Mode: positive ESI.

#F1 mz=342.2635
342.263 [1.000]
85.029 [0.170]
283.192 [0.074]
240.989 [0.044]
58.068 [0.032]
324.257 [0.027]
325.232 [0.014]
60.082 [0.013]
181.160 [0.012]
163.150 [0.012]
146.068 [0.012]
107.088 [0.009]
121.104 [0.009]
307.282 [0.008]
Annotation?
Fragment formulas: 283.192 C16H27O4+, 181.160 C12H21O+, 85.029 C4H5O2+, 60.082 C3H10N+. CAR 12:1, C19H35NO4, [M+H]+; acylcarnitine by its class-specific fragments. The chain is known only by its carbons and double bonds. Retention time: 0.6 min.

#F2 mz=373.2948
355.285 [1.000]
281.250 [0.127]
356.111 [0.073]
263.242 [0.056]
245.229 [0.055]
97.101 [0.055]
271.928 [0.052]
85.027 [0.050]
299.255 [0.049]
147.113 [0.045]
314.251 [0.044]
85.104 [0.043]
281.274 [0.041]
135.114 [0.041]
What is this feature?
The ion is C21H41O5+. Another ion of the same compound would help confirm this. (p = 0.91). Retention time: 1.4 min.

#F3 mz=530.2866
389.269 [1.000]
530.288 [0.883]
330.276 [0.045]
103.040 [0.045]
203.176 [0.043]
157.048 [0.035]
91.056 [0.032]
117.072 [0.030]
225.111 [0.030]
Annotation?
Main product ions: 389.269 C24H37O4+, 103.040 C4H7O3+. The ion is C26H45NO8P+. Class: Glycerophospholipids. (p = 0.97). Retention time: 1.5 min.

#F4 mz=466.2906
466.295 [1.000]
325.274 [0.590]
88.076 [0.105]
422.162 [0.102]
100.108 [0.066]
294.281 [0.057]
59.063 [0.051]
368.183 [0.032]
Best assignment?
Main product ions: 325.274 C20H37O3+, 294.281 C19H36NO+, 88.076 C4H10NO+. Lipid: LPE 17:1 (C22H44NO7P, [M+H]+). Retention time: 1.7 min.

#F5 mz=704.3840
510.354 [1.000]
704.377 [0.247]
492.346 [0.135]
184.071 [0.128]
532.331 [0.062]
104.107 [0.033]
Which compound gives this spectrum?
Assigned ions: 510.354 C36H45FN+, 492.346 C32H46NO3+, 184.071 C7H10N3O3+. C44H51FN3O4+ fits the precursor and fragments; [M+H]+ of C44H50FN3O4. Structure not assigned. Retention time: 2.2 min.

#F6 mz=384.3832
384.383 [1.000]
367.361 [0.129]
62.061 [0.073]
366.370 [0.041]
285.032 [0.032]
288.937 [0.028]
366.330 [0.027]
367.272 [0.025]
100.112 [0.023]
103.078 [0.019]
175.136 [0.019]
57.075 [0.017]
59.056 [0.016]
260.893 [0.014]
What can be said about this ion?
Fragments are those of a N-acylethanolamine. Mass fits NAE 22:0, C24H49NO2, as [M+H]+. Branching and the place of the chain on the backbone are not determined. Retention time: 5.3 min.

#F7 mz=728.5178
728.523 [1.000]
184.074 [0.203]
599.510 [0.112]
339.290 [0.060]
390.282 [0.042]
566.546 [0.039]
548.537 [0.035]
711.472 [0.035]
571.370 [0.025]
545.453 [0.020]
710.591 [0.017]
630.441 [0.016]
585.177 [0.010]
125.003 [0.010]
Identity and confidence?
Assigned ions: 390.282 C27H36NO+, 339.290 C21H39O3+, 184.074 C5H15NO4P+. Level 3: PC 32:3 | C40H74NO8P | [M+H]+. Retention time: 5.4 min.

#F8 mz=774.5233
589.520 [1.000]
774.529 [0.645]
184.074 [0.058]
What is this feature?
Level 3: PS 35:2 | C41H76NO10P | [M+H]+. Retention time: 5.7 min.

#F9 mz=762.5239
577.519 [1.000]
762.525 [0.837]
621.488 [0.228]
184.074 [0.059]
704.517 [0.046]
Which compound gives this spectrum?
Peaks explained: 621.488 C34H70O7P+, 577.519 C37H69O4+. Lipid: PS 34:1 (C40H76NO10P, [M+H]+). Only the total of carbons and double bonds is known. Retention time: 5.8 min.

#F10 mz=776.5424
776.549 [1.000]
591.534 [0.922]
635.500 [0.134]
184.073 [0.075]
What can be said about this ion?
Main product ions: 635.500 C35H72O7P+, 591.534 C38H71O4+. Level 3: PS 35:1 | C41H78NO10P | [M+H]+. Only the total of carbons and double bonds is known. Retention time: 6.2 min.

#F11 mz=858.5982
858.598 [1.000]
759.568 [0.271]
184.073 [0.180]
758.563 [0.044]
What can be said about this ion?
Fragment formulas: 759.568 C46H80O6P+, 184.073 C5H15NO4P+. Ion C50H85NO8P+, likely [M+H]+ of C50H84NO8P; structure open. Class: Glycerophospholipids. (p = 0.90). Retention time: 6.5 min.

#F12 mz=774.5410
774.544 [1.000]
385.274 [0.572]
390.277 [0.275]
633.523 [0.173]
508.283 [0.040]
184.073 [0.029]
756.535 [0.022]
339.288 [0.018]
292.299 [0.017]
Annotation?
Peaks explained: 508.283 C27H43NO6P+, 390.277 C20H41NO4P+, 385.274 C25H37O3+. The ion is C45H77NO7P+. Class: Glycerophospholipids. (p = 1.00). Retention time: 6.8 min.

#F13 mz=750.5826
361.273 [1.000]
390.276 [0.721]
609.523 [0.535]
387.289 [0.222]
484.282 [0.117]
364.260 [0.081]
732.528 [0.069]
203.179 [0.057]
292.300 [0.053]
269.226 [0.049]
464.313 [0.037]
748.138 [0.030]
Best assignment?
Lipid HexCer 36:1;O2 (C42H81NO8, [M+Na]+); chains and positions are not fixed. Another ion of the same compound would help confirm this. (p = 0.91). Retention time: 6.9 min.

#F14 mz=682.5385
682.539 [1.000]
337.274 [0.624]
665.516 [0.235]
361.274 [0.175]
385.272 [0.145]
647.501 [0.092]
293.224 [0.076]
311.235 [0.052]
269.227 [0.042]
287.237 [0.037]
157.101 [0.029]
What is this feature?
Peaks explained: 665.516 C43H69O5+, 385.272 C25H37O3+, 361.274 C23H37O3+, 337.274 C21H37O3+. Tentative composition C43H72NO5+. Retention time: 7.2 min.

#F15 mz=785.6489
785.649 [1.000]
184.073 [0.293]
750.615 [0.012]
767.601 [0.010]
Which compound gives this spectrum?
Peaks explained: 750.615 C45H85NO5P+, 184.073 C5H15NO4P+. Level 3: SM 40:2;O2 | C45H89N2O6P | [M+H]+. Retention time: 7.2 min.

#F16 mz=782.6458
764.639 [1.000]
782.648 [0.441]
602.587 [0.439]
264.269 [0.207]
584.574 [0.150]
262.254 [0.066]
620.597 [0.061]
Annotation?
Fragments: 764.639 C46H86NO7+, 602.587 C40H76NO2+, 264.269 C18H34N+. The ion is C46H88NO8+. Class: Sphingolipids. (p = 1.00). Retention time: 7.5 min.

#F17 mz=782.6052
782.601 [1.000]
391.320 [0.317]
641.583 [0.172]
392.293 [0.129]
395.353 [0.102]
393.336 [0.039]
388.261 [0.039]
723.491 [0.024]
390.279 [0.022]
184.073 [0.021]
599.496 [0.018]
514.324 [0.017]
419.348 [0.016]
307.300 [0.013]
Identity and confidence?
Assigned ions: 395.353 C25H47O3+, 392.293 C20H43NO4P+, 391.320 C25H43O3+. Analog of PE O-38:3; mass difference +26.0157, +C2H2. 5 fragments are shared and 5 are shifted. Formula C45H84NO7P, [M+H]+. Treat the relationship as a lead only. Retention time: 8.1 min.

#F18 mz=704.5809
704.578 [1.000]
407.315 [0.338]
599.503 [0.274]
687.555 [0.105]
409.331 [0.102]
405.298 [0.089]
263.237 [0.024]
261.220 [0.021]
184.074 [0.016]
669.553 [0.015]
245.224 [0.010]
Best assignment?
Fragment formulas: 599.503 C39H67O4+, 407.315 C25H43O4+. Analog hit: DG 36:4 | [M+NH4]+ | delta +70.0419 | +C4H6O. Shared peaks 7, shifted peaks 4. Formula C43H74O6, [M+NH4]+. The scaffold is a hypothesis. Retention time: 8.4 min.

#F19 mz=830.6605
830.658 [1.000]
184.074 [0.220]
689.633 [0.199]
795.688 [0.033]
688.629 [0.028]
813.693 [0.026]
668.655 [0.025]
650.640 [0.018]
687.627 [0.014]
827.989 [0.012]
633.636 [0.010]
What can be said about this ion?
Fragments: 687.627 C45H83O4+, 668.655 C42H86NO4+, 633.636 C46H81+, 184.074 C5H15NO4P+. Fragments are those of a phosphatidylcholine. Mass fits PC 39:1, C47H92NO8P, as [M+H]+. Retention time: 8.5 min.

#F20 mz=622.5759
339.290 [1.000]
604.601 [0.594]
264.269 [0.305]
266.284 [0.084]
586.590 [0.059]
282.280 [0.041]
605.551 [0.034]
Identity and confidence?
The ion is C39H76NO4+. Class: Glycerolipids. (p = 0.98). Retention time: 8.5 min.

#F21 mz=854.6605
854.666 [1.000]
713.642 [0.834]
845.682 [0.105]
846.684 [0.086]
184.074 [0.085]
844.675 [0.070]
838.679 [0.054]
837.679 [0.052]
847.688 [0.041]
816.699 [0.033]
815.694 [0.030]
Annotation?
Assigned ions: 713.642 C47H85O4+, 184.074 C5H15NO4P+. The ion is C49H93NO8P+. (p = 0.91). Retention time: 8.7 min.

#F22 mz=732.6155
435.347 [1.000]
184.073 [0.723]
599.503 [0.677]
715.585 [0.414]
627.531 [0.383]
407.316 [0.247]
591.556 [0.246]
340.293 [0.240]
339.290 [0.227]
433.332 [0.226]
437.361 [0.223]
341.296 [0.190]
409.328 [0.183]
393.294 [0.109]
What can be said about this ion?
Peaks explained: 715.585 C45H79O6+, 599.503 C39H67O4+, 435.347 C27H47O4+. Level 4: C45H82NO6+. Retention time: 8.8 min.

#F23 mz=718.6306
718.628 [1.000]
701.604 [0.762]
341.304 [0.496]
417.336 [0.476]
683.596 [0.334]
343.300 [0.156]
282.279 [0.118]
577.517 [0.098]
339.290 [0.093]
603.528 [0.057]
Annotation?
Assigned ions: 683.596 C45H79O4+, 577.517 C37H69O4+, 417.336 C27H45O3+, 343.300 C24H39O+, 341.304 C21H41O3+, 282.279 C18H36NO+. Level 3: DG 18:0_24:4 | C45H80O5 | [M+NH4]+. Retention time: 8.8 min.

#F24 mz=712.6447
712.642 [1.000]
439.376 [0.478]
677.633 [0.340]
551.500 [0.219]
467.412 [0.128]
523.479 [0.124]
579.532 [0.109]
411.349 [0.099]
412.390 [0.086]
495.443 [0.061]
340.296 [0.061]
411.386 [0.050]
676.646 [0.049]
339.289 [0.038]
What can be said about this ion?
The ion is C43H86NO6+. Class: Glycerolipids. (p = 0.98). Retention time: 9.6 min.

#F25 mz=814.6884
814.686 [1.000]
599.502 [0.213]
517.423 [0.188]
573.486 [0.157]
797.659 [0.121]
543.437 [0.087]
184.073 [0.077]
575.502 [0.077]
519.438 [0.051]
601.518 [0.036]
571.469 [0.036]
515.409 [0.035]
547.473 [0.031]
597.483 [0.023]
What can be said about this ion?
Assigned ions: 601.518 C39H69O4+, 599.502 C39H67O4+, 575.502 C37H67O4+, 573.486 C37H65O4+, 517.423 C33H57O4+, 515.409 C33H55O4+. Lipid: TG 48:5 (C51H88O6, [M+NH4]+). Retention time: 9.6 min.

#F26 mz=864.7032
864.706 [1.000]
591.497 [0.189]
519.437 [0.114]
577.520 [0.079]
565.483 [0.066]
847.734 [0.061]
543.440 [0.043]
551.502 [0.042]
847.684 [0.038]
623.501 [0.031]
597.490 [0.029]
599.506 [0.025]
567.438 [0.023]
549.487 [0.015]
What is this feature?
Peaks explained: 591.497 C37H67O5+, 577.520 C37H69O4+. Tentative composition C55H94NO6+. Retention time: 9.6 min.

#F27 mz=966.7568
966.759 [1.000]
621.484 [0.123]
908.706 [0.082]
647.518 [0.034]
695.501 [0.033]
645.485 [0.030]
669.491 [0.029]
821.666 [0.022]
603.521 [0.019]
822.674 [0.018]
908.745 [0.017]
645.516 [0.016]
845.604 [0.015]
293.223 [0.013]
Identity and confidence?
Fragments: 695.501 C47H67O4+, 647.518 C47H67O+, 645.485 C43H65O4+. Lipid: TG 60:13 (C63H96O6, [M+NH4]+). Retention time: 9.7 min.

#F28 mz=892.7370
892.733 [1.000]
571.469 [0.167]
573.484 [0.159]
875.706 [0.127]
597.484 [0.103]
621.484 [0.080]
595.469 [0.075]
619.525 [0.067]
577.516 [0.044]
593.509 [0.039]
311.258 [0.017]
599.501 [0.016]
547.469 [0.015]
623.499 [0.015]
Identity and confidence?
Level 4: C57H98NO6+. Retention time: 9.8 min.

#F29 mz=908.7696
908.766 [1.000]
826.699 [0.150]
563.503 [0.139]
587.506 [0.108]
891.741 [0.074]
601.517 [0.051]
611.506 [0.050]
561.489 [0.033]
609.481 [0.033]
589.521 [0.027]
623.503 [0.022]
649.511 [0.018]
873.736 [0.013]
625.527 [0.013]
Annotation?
Main product ions: 891.741 C58H99O6+, 611.506 C40H67O4+, 601.517 C39H69O4+, 587.506 C38H67O4+, 563.503 C36H67O4+, 561.489 C36H65O4+. triacylglycerol; TG 55:7; C58H98O6; [M+NH4]+. Only the total of carbons and double bonds is known. Retention time: 10.2 min.

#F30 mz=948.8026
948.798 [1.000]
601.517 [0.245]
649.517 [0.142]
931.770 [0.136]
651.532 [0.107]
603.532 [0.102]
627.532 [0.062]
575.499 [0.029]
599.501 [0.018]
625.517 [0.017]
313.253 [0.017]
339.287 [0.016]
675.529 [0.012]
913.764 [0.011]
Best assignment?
Peaks explained: 651.532 C43H71O4+, 649.517 C43H69O4+, 627.532 C41H71O4+, 601.517 C39H69O4+. Level 3: TG 58:8 | C61H102O6 | [M+NH4]+. Retention time: 10.3 min.

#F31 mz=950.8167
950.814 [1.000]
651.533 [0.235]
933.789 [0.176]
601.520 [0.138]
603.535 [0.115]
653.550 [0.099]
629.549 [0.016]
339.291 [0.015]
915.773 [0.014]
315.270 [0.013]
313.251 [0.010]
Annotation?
Main product ions: 933.789 C61H105O6+, 653.550 C43H73O4+, 651.533 C43H71O4+, 629.549 C41H73O4+, 603.535 C39H71O4+, 601.520 C39H69O4+. [M+NH4]+ of TG 58:7, C61H104O6 (rule-based lipid annotation). Retention time: 10.4 min.

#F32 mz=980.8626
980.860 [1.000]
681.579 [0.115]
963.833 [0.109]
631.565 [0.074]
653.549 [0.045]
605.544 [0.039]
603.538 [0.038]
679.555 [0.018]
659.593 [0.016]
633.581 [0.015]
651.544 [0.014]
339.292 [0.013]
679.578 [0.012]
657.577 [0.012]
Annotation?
Fragments: 681.579 C45H77O4+, 653.549 C43H73O4+, 633.581 C41H77O4+, 631.565 C41H75O4+. The ion is C63H114NO6+. Class: Glycerolipids. (p = 0.99). Retention time: 10.9 min.

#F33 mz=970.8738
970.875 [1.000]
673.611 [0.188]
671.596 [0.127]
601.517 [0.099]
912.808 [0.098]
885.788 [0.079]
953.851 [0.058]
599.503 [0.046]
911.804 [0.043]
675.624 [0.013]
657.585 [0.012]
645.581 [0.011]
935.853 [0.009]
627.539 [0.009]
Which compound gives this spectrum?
Main product ions: 673.611 C44H81O4+, 671.596 C44H79O4+, 601.517 C39H69O4+. The ion is C62H116NO6+. (p = 0.99). Retention time: 11.1 min.

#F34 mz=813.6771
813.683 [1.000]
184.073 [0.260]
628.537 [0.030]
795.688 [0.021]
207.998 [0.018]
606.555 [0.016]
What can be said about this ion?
Ion C47H94N2O6P+, likely [M+H]+ of C47H93N2O6P; structure open. Class: Sphingolipids. (p = 0.98). Retention time: 17.2 min.

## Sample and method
Organism: Mus musculus
This injection: genotype: wild type; time: 36 weeks of age; treatment: high-fat diet (54% kcal lard); method: QTOF positive mode; material: sciatic nerve; strain: BL6 (C57BL/6J)
Data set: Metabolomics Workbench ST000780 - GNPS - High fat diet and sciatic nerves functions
